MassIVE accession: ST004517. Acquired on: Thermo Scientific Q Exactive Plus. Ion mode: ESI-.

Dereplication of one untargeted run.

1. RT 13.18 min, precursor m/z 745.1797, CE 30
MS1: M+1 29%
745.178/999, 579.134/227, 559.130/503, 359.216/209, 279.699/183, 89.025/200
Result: Not annotated.

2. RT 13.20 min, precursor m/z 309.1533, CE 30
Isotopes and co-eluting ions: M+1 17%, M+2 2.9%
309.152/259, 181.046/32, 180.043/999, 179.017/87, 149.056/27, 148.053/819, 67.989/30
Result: No confident match or formula.

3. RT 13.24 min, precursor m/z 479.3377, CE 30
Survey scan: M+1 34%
479.338/999 = precursor, 461.325/77 = C28H45O5- (loss of H2O), 436.353/26, 435.348/273 = C27H47O4- (loss of CO2), 433.332/26 = C27H45O4- (loss of CH2O2), 417.342/26, 305.249/31 = C20H33O2-, 183.103/39 = C10H15O3-, 161.933/17, 144.036/16, 113.097/15 = C7H13O-, 96.960/123, 59.014/28 = C2H3O2-
Result: Composition C28H47O6-; not identified further. (p = 0.99)

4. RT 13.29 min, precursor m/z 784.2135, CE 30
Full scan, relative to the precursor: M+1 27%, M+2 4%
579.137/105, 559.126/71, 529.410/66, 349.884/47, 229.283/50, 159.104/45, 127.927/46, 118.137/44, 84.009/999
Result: Unassigned.

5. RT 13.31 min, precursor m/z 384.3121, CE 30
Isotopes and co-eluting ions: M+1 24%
384.312/999 = precursor, 340.322/24 = C21H42NO2- (loss of CO2), 338.306/48 = C21H40NO2- (loss of CH2O2), 281.248/24 = C18H33O2-, 278.191/9, 226.182/17 = C13H24NO2-, 198.186/22 = C12H24NO-, 180.914/9, 141.128/15 = C9H17O-, 139.112/24 = C9H15O-, 102.056/354 = C4H8NO2-, 87.056/26, 84.045/92 = C4H6NO-, 83.894/9, 74.024/9
Result: Composition C22H42NO4-; not identified further. (p = 1.00)

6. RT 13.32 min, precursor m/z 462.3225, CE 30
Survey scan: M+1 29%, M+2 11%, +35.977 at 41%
462.324/999 = precursor, 418.334/122 = C26H44NO3- (loss of CO2), 180.067/484 = C9H10NO3-, 177.228/65, 163.040/90 = C9H7O3-, 129.895/62, 122.980/70, 119.050/108 = C8H7O-, 84.009/91 = C3H2NO2-, 61.988/62
Result: Composition C27H44NO5-; not identified further. (p = 0.98)

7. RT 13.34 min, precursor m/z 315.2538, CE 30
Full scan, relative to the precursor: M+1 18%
315.254/999 = precursor, 310.888/26, 269.248/155 = C17H33O2- (loss of CH2O2), 267.231/42, 239.239/28, 141.128/50 = C9H17O-, 136.986/24, 109.860/23, 74.025/23
Result: Composition C18H35O4-; not identified further. (p = 0.98)

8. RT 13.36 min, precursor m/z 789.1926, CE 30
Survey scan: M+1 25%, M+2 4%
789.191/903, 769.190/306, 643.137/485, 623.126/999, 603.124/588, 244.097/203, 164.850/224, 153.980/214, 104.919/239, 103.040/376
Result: No confident match or formula.

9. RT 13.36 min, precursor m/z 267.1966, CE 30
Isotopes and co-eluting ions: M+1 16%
267.196/999 = precursor, 249.185/63 = C16H25O2- (loss of H2O), 135.010/42, 98.956/84, 83.050/62 = C5H7O-, 67.941/89, 67.937/249, 59.014/854 = C2H3O2-
Result: Composition C16H27O3-; not identified further. (p = 0.96)

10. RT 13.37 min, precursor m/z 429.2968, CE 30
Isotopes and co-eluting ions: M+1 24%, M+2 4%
429.296/999 = precursor, 411.286/14, 399.286/188 = C21H39N2O5- (loss of CH2O), 381.275/24 = C21H37N2O4- (loss of CH4O2), 342.266/38 = C19H36NO4- (loss of C3H5NO2), 324.254/19 = C19H34NO3-, 173.057/217 = C6H9N2O4-, 159.077/63 = C6H11N2O3-, 141.067/257 = C6H9N2O2-, 131.046/62 = C4H7N2O3-, 129.067/152 = C5H9N2O2-, 117.067/108 = C4H9N2O2-, 116.035/34 = C4H6NO3-, 115.051/14, 113.035/18, 104.035/74 = C3H6NO3-, 99.056/467 = C4H7N2O-, 98.061/12, 98.025/57 = C4H4NO2-, 87.056/368 = C3H7N2O-, 74.025/246 = C2H4NO2-, 58.030/23 = C2H4NO-
Result: C22H41N2O6-; most likely C22H42N2O6 as [M-H]-. No structure assigned. (p = 1.00).
Candidates for C22H42N2O6 [M-H]-, with the chance of each: N-3-hydroxy-13-methyl-hexadecanoyl glycyl-serine, CC(C)CCCCCCCCCCCC(O)CC(=O)NCC(=O)NC(CO)C(=O)O: 24% | CCCCCCCCCCCCCCC(O)CC(=O)NCC(=O)NC(CO)C(=O)O (in silico): 8% | not listed: 68%

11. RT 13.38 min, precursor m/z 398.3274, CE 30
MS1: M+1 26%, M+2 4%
398.327/999 = precursor, 354.338/23 = C22H44NO2- (loss of CO2), 352.322/39 = C22H42NO2- (loss of CH2O2), 336.327/8, 281.249/8, 240.196/12, 212.203/30, 156.140/8, 155.144/7, 141.129/15 = C9H17O-, 139.113/21 = C9H15O-, 116.072/330 = C5H10NO2-, 114.092/8, 98.061/23 = C5H8NO-, 87.056/13
Result: Composition C23H44NO4-; not identified further. Class: Carboxylic acids and derivatives. (p = 1.00)

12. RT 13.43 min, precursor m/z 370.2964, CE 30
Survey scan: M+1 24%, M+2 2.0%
370.296/906 = precursor, 88.040/999 = C3H6NO2-
Result: C21H40NO4-; most likely C21H41NO4 as [M-H]-. No structure assigned. (p = 0.90).
Candidates for C21H41NO4 [M-H]-, with the chance of each: 2-(12-hydroxyoctadecanoylamino)propanoic acid, CCCCCCC(O)CCCCCCCCCCC(=O)NC(C)C(=O)O: 43% | not listed: 57%

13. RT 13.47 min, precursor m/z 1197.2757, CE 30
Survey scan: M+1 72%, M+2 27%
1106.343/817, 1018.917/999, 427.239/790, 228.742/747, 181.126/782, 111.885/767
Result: Unknown.

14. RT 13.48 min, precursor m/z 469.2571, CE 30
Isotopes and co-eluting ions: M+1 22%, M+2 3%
469.257/695 = precursor, 242.221/49, 241.243/28, 241.217/999 = C15H29O2-, 227.033/56 = C6H12O7P-, 152.996/258 = C3H6O5P-, 78.959/59 = O3P-
Result: lysophosphatidylglycerol; LPG 15:0; C21H43O9P; [M-H]-.

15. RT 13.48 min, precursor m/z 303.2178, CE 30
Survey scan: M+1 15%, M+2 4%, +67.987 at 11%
303.218/999 = precursor, 284.075/11, 155.144/60 = C10H19O-, 101.024/298 = C4H5O3-, 75.009/33 = C2H3O3-, 72.993/148 = C2HO3-, 68.923/43, 65.974/12, 61.030/12 = C2H5O2-, 59.014/64 = C2H3O2-
Result: C16H31O5-; most likely C16H32O5 as [M-H]-. No structure assigned. (p = 0.99).
Candidates for C16H32O5 [M-H]-, with the chance of each: 2-[2-(2-decoxyethoxy)ethoxy]acetic acid, CCCCCCCCCCOCCOCCOCC(=O)O (in silico): 19% | 2-(1-decoxy-3-methoxypropan-2-yl)oxyacetic acid, CCCCCCCCCCOCC(COC)OCC(=O)O: 3% | CCCCCC(CCC)COCCOCCOCC(=O)O (in silico): 3% | not listed: 75%

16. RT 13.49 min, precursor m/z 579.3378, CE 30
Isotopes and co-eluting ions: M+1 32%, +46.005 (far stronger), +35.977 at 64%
579.339/273 = precursor, 342.112/45, 341.109/997 = C12H21O11-, 323.098/350 = C12H19O10-, 297.244/51 = C18H33O3-, 269.248/240 = C17H33O2-, 256.236/56, 255.233/999 = C16H31O2-, 179.056/217 = C6H11O6-, 161.045/115 = C6H9O5-, 143.035/100 = C6H7O4-, 131.035/38, 119.035/166 = C4H7O4-, 113.024/342 = C5H5O3-, 101.024/221 = C4H5O3-, 89.024/458 = C3H5O3-, 87.009/237 = C3H3O3-, 85.029/65 = C4H5O2-, 83.014/130 = C4H3O2-, 73.029/28, 71.014/327 = C3H3O2-, 59.014/302 = C2H3O2-
Result: Composition C28H51O12-; not identified further. (p = 1.00)

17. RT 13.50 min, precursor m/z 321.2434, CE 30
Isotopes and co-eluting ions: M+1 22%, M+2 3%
321.243/999 = precursor, 251.201/33 = C16H27O2- (loss of C4H6O), 199.170/11 = C12H23O2-, 168.115/5, 141.959/6, 73.029/13 = C3H5O2-, 69.034/6 = C4H5O-, 68.067/23
Result: Composition C20H33O3-; not identified further. (p = 0.95)

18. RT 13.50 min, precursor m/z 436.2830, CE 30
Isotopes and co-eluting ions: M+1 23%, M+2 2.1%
436.283/999 = precursor, 391.285/8, 375.231/39 = C19H36O5P- (loss of C2H7NO), 296.326/8, 267.751/8, 240.242/18, 239.238/209 = C16H31O-, 237.221/12, 197.041/9, 196.038/304 = C5H11NO5P-, 189.834/8, 152.995/30 = C3H6O5P-, 140.012/218 = C2H7NO4P-, 122.001/16 = C2H5NO3P-, 101.024/15, 78.959/382 = O3P-
Result: Composition C21H43NO6P-; not identified further. (p = 1.00)

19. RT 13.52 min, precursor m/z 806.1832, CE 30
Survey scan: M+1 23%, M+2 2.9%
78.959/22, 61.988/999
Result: Not annotated.

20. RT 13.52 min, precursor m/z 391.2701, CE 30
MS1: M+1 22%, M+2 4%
391.270/999 = precursor, 345.282/21, 255.233/99 = C16H31O2-, 157.159/14 = C10H21O-, 155.144/34 = C10H19O-, 152.995/23, 101.024/247 = C4H5O3-, 75.008/23 = C2H3O3-, 72.993/118 = C2HO3-, 61.988/22, 61.029/16 = C2H5O2-, 59.014/35 = C2H3O2-
Result: Composition C20H39O7-; not identified further. (p = 0.99)

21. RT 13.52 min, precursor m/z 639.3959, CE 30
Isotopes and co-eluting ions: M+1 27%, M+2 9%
594.395/154, 593.390/999 = C30H57O11- (loss of CH2O2), 495.279/44, 431.337/60 = C24H47O6-, 161.046/227, 153.905/41, 127.913/44, 113.024/211 = C5H5O3-, 101.024/462 = C4H5O3-, 91.040/390, 89.024/113 = C3H5O3-, 85.029/124 = C4H5O2-, 73.029/115 = C3H5O2-, 71.014/177 = C3H3O2-, 65.935/45, 59.014/241 = C2H3O2-, 56.027/42
Result: Level 3: related to the [M+HCOO]- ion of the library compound, CCCCCCCCCCCCOC1OC(CO)C(OC2OC(CO)C(O)C(O)C2O)C(O)C1O, with +C6H12 (+84.0939 Da). So [M+HCOO]- of C30H58O11. The link is tentative.

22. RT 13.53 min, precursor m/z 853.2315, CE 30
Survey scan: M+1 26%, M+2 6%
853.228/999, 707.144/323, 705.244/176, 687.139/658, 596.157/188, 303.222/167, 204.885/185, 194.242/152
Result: Not annotated.

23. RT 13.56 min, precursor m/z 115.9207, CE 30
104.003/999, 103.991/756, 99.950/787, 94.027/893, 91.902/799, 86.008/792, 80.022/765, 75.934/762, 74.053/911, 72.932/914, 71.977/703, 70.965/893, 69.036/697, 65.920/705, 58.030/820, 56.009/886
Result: Unassigned.

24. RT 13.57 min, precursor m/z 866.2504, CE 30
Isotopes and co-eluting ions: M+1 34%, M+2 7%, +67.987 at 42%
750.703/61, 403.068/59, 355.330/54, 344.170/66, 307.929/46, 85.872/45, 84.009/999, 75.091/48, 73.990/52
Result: No confident match or formula.

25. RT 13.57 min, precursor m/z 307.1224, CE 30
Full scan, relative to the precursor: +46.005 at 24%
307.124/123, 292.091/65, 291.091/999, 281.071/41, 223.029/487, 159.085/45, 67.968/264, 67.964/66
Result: Not annotated.
